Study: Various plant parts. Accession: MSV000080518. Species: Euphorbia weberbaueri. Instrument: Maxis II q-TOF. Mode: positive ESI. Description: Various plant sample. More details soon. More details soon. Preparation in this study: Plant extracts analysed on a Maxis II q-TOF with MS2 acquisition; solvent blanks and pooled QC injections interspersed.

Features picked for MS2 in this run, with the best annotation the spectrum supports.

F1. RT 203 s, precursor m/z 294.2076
161.0957	100	C11H13O+
203.1062	55
221.1182	46	C13H17O3+
277.1794	20	C17H25O3+
162.0994	14
237.1113	13
204.1122	7
222.1180	6
105.0706	5	C8H9+
175.1127	5	C12H15O+
209.1166	4	C12H17O3+
278.1855	4
Assignment: Ion formula C17H28NO3+; adduct and structure open. (p = 1.00)

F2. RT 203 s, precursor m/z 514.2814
315.1947	100	C20H27O3+
297.1837	33	C20H25O2+
497.2517	20	C29H37O7+
207.1370	18	C13H19O2+
316.1978	18
107.0483	17	C7H7O+
269.1895	14	C19H25O+
105.0327	11	C7H5O+
455.2406	9	C27H35O6+
437.2301	8	C27H33O5+
179.1428	8	C12H19O+
498.2528	7
298.1878	7
287.2007	6	C19H27O2+
161.0968	6	C11H13O+
179.1067	6	C11H15O2+
235.1314	6	C14H19O3+
333.2063	5	C20H29O4+
Assignment: Likely formula C29H36O7 ([M+NH4]+, ion C29H40NO7+). (p = 1.00)

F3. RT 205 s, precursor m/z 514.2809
315.1944	100	C20H27O3+
297.1848	37	C20H25O2+
316.1978	22
207.1380	22	C13H19O2+
107.0486	21	C7H7O+
497.2488	20	C29H37O7+
269.1908	12	C19H25O+
105.0320	11	C7H5O+
455.2393	10	C27H35O6+
437.2292	10	C27H33O5+
287.1991	9	C19H27O2+
161.0957	7	C11H13O+
179.1427	7	C12H19O+
298.1862	7
498.2549	7
333.2058	5	C20H29O4+
235.1331	5	C14H19O3+
179.1076	5	C11H15O2+
Assignment: Likely formula C29H36O7 ([M+NH4]+, ion C29H40NO7+). (p = 1.00)

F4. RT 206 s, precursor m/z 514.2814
315.1944	100	C20H27O3+
297.1839	37	C20H25O2+
207.1379	23	C13H19O2+
316.1979	22
497.2512	21	C29H37O7+
107.0484	20	C7H7O+
269.1891	14	C19H25O+
105.0319	12	C7H5O+
437.2298	12	C27H33O5+
161.0956	9	C11H13O+
298.1872	9
287.2001	9	C19H27O2+
179.1420	8	C12H19O+
455.2385	7	C27H35O6+
498.2533	7
333.2061	7	C20H29O4+
479.2411	6	C29H35O6+
179.1064	5	C11H15O2+
Assignment: Likely formula C29H36O7 ([M+NH4]+, ion C29H40NO7+). (p = 1.00)

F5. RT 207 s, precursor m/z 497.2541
315.1940	100	C20H27O3+
297.1837	29	C20H25O2+
455.2381	19	C27H35O6+
333.2026	19	C20H29O4+
316.1989	17
107.0495	16	C7H7O+
105.0326	14	C7H5O+
215.1458	13
497.2525	13	C29H37O7+ (precursor)
287.1969	12	C19H27O2+
207.1398	10	C13H19O2+
161.0963	9	C11H13O+
437.2261	8	C27H33O5+
456.2414	7
179.1400	6
235.1327	6	C14H19O3+
269.1892	6	C19H25O+
135.0437	6	C8H7O2+
Assignment: Ion formula C29H37O7+; adduct and structure open. (p = 0.99)

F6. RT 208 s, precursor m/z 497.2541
315.1936	100	C20H27O3+
297.1829	33	C20H25O2+
107.0490	28	C7H7O+
316.1937	19
207.1380	18	C13H19O2+
455.2400	17	C27H35O6+
333.2039	15	C20H29O4+
105.0324	14	C7H5O+
497.2505	11	C29H37O7+ (precursor)
215.1441	11	C15H19O+
269.1873	11	C19H25O+
456.2425	9
161.0957	8	C11H13O+
287.1967	8	C19H27O2+
437.2263	8	C27H33O5+
334.2078	7
479.2392	6	C29H35O6+
191.1071	6	C12H15O2+
Assignment: Ion formula C29H37O7+; adduct and structure open. (p = 0.99)

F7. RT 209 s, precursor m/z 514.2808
315.1950	100	C20H27O3+
297.1834	36	C20H25O2+
316.1981	24
207.1373	19	C13H19O2+
497.2499	19	C29H37O7+
107.0479	19	C7H7O+
269.1892	13	C19H25O+
105.0329	11	C7H5O+
455.2408	11	C27H35O6+
437.2314	11	C27H33O5+
287.1998	10	C19H27O2+
161.0957	9	C11H13O+
179.1431	8	C12H19O+
298.1871	7
333.2038	7	C20H29O4+
179.1061	6	C11H15O2+
498.2539	6
479.2418	5	C29H35O6+
Assignment: Likely formula C29H36O7 ([M+NH4]+, ion C29H40NO7+). (p = 1.00)

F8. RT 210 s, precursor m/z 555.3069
315.1927	100
297.1902	63	C13H29O7+
299.1981	57
107.0495	55	C7H7O+
493.2170	44
281.1826	42
173.1292	41	C8H17N2O2+
279.1758	39	C20H23O+
553.2366	32
295.1738	29	C13H27O7+
173.0970	27	C12H13O+
123.0788	25	C8H11O+
313.1788	24
359.2104	23	C24H27N2O+
177.0933	23
105.0321	22	C7H5O+
197.1464	21
359.2365	20
Assignment: Ion formula C31H43N2O7+; adduct and structure open. This ion alone may not settle the call. (p = 0.96)

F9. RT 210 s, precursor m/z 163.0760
105.0334	100	C7H5O+
163.0733	79	C10H11O2+ (precursor)
84.9605	8
Assignment: Ion formula C10H11O2+; adduct and structure open. May be an in-source fragment. (p = 1.00)

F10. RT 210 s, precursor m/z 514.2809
315.1952	100	C20H27O3+
297.1831	35	C20H25O2+
316.1970	26
107.0484	21	C7H7O+
497.2504	20	C29H37O7+
207.1379	19	C13H19O2+
105.0328	13	C7H5O+
269.1889	12	C19H25O+
437.2285	11	C27H33O5+
455.2407	10	C27H35O6+
287.1995	9	C19H27O2+
298.1866	8
179.1416	8	C12H19O+
161.0955	8	C11H13O+
498.2555	7
333.2050	7	C20H29O4+
235.1315	6	C14H19O3+
179.1056	6	C11H15O2+
Assignment: Likely formula C29H36O7 ([M+NH4]+, ion C29H40NO7+). (p = 1.00)

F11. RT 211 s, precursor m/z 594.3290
297.1843	100	C20H25O2+
279.1719	47	C20H23O+
315.1935	42	C20H27O3+
269.1896	36	C19H25O+
357.2033	32	C22H29O4+
375.2167	30	C22H31O5+
298.1873	21
251.1787	14	C19H23+
316.1967	13
107.0473	11	C7H7O+
280.1750	11
191.1427	11	C13H19O+
358.2076	10
161.0969	9	C11H13O+
241.1581	9	C17H21O+
173.1322	9	C13H17+
83.0478	8	C5H7O+
313.1654	8	C16H25O6+
Assignment: Likely formula C31H44O10 ([M+NH4]+, ion C31H48NO10+). (p = 0.98)

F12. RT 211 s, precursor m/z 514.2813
315.1946	100	C20H27O3+
297.1836	34	C20H25O2+
316.1969	25
107.0482	22	C7H7O+
497.2505	19	C29H37O7+
207.1380	18	C13H19O2+
269.1896	12	C19H25O+
105.0324	11	C7H5O+
455.2399	10	C27H35O6+
287.1993	9	C19H27O2+
437.2314	9	C27H33O5+
161.0950	9	C11H13O+
298.1874	8
179.1060	6	C11H15O2+
179.1427	6	C12H19O+
498.2548	6
333.2033	6	C20H29O4+
235.1329	5	C14H19O3+
Assignment: Likely formula C29H36O7 ([M+NH4]+, ion C29H40NO7+). (p = 1.00)

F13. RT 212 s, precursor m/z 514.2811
315.1950	100	C20H27O3+
297.1843	36	C20H25O2+
316.1971	22
497.2512	21	C29H37O7+
207.1382	18	C13H19O2+
107.0486	16	C7H7O+
269.1901	12	C19H25O+
437.2290	11	C27H33O5+
105.0327	10	C7H5O+
455.2402	10	C27H35O6+
498.2545	8
287.1999	7	C19H27O2+
298.1868	7
161.0964	6	C11H13O+
333.2065	6	C20H29O4+
179.1424	6	C12H19O+
179.1070	5	C11H15O2+
479.2401	5	C29H35O6+
Assignment: Likely formula C29H36O7 ([M+NH4]+, ion C29H40NO7+). (p = 1.00)

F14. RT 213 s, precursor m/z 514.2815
315.1949	100	C20H27O3+
297.1838	38	C20H25O2+
316.1980	24
207.1377	21	C13H19O2+
497.2519	19	C29H37O7+
107.0485	19	C7H7O+
269.1893	13	C19H25O+
105.0327	13	C7H5O+
437.2302	10	C27H33O5+
161.0961	9	C11H13O+
298.1886	8
179.1427	8	C12H19O+
455.2396	8	C27H35O6+
287.2003	8	C19H27O2+
498.2541	7
333.2050	6	C20H29O4+
179.1060	6	C11H15O2+
235.1328	5	C14H19O3+
Assignment: Likely formula C29H36O7 ([M+NH4]+, ion C29H40NO7+). (p = 1.00)

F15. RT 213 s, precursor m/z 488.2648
299.1992	100	C20H27O2+
411.2141	34	C25H31O5+
281.1891	26	C20H25O+
300.2020	18
271.2047	17	C19H27O+
471.2389	17	C27H35O7+
253.1950	16	C19H25+
107.0480	10	C7H7O+
163.1487	9	C12H19+
121.1003	9	C9H13+
412.2198	8
219.1383	7	C14H19O2+
243.1374	7	C16H19O2+
231.1362	6	C15H19O2+
247.0606	6	C13H11O5+
282.1916	6
191.1445	6	C13H19O+
472.2340	6	C26H34NO7+
Assignment: Likely formula C27H34O7 ([M+NH4]+, ion C27H38NO7+). Class: Prenol lipids. (p = 0.98)

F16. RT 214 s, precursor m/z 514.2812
315.1948	100	C20H27O3+
297.1839	36	C20H25O2+
316.1980	24
207.1382	23	C13H19O2+
497.2514	21	C29H37O7+
107.0485	18	C7H7O+
269.1886	12	C19H25O+
105.0330	10	C7H5O+
287.1997	8	C19H27O2+
437.2283	8	C27H33O5+
161.0958	7	C11H13O+
298.1867	7
179.1431	7	C12H19O+
498.2547	7
179.1068	7	C11H15O2+
455.2409	6	C27H35O6+
235.1322	5	C14H19O3+
479.2415	5	C29H35O6+
Assignment: Likely formula C29H36O7 ([M+NH4]+, ion C29H40NO7+). (p = 1.00)

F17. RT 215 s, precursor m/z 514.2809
315.1948	100	C20H27O3+
297.1838	35	C20H25O2+
316.1994	25
497.2504	20	C29H37O7+
207.1377	19	C13H19O2+
107.0482	15	C7H7O+
269.1904	14	C19H25O+
437.2310	11	C27H33O5+
105.0330	10	C7H5O+
298.1869	9
161.0958	8	C11H13O+
179.1434	7	C12H19O+
287.2011	7	C19H27O2+
179.1062	7	C11H15O2+
498.2545	7
235.1340	5	C14H19O3+
479.2395	4	C29H35O6+
455.2414	4	C27H35O6+
Assignment: Likely formula C29H36O7 ([M+NH4]+, ion C29H40NO7+). (p = 1.00)

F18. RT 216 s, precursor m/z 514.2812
315.1948	100	C20H27O3+
297.1841	34	C20H25O2+
316.1983	22
497.2517	20	C29H37O7+
207.1382	20	C13H19O2+
107.0487	17	C7H7O+
269.1890	13	C19H25O+
179.1429	9	C12H19O+
437.2298	9	C27H33O5+
105.0327	8	C7H5O+
287.2004	8	C19H27O2+
298.1868	8
161.0962	8	C11H13O+
179.1066	7	C11H15O2+
498.2563	6
235.1324	5	C14H19O3+
279.1753	4	C20H23O+
Assignment: Likely formula C29H36O7 ([M+NH4]+, ion C29H40NO7+). (p = 1.00)

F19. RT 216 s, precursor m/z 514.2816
315.1950	100	C20H27O3+
297.1842	34	C20H25O2+
316.1978	22
497.2521	21	C29H37O7+
207.1379	20	C13H19O2+
107.0484	15	C7H7O+
269.1893	14	C19H25O+
437.2302	10	C27H33O5+
105.0331	8	C7H5O+
179.1426	8	C12H19O+
287.2001	8	C19H27O2+
161.0960	7	C11H13O+
298.1875	7
498.2545	7
179.1067	5	C11H15O2+
235.1334	5	C14H19O3+
Assignment: Likely formula C29H36O7 ([M+NH4]+, ion C29H40NO7+). (p = 1.00)

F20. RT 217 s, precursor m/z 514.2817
315.1949	100	C20H27O3+
297.1841	33	C20H25O2+
316.1976	23
497.2519	23	C29H37O7+
207.1382	21	C13H19O2+
107.0483	17	C7H7O+
269.1890	13	C19H25O+
437.2300	10	C27H33O5+
105.0327	9	C7H5O+
287.1992	9	C19H27O2+
298.1867	8
179.1430	8	C12H19O+
498.2538	8
161.0956	8	C11H13O+
179.1073	7	C11H15O2+
479.2410	5	C29H35O6+
235.1322	4	C14H19O3+
Assignment: Likely formula C29H36O7 ([M+NH4]+, ion C29H40NO7+). (p = 1.00)
